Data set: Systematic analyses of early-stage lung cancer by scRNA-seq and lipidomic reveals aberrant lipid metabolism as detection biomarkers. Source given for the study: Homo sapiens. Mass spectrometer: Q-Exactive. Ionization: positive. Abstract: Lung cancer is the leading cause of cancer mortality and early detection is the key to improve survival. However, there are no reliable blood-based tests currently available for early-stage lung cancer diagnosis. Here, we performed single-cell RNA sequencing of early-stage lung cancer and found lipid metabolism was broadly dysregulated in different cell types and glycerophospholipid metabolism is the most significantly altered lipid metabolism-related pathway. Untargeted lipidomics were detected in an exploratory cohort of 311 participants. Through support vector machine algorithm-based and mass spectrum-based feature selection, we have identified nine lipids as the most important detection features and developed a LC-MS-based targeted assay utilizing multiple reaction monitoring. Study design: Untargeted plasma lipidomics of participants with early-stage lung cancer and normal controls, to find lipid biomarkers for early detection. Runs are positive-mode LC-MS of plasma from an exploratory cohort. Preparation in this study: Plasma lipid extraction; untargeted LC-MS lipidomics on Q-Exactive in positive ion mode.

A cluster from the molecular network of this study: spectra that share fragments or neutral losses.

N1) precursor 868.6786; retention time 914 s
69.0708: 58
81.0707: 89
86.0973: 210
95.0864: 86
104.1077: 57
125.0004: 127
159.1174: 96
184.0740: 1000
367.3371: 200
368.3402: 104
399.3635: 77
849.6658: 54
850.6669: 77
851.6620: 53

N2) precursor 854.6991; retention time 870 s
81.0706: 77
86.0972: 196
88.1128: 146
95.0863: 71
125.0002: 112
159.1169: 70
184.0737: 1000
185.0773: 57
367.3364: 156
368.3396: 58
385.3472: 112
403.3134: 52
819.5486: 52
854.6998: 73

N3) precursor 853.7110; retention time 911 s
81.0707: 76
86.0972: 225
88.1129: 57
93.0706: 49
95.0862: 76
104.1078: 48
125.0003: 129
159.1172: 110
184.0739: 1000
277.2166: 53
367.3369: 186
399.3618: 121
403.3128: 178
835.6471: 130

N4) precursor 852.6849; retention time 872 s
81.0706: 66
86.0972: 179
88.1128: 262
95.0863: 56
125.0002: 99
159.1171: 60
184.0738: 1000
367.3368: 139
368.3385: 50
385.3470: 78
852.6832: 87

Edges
N4 to N2: +2.0142, +H2
N2 to N1: +13.9795, +O -H2
N3 to N2: +0.9881, +O -HN

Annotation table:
N4: Level 3: PC O-42:4 | C50H94NO7P | [M+H]+. Sum composition; the individual chains are not resolved.
N2: ether phosphatidylcholine; PC O-42:3; C50H96NO7P; [M+H]+. Sum composition; the individual chains are not resolved.
N1: Lipid: PC 42:3 (C50H94NO8P, [M+H]+).
N3: Fragments: 367.3369 C27H43+, 159.1172 C12H15+, 125.0003 C2H6O4P+, 86.0972 C5H12N+. Level 4: C50H98N2O6P+.
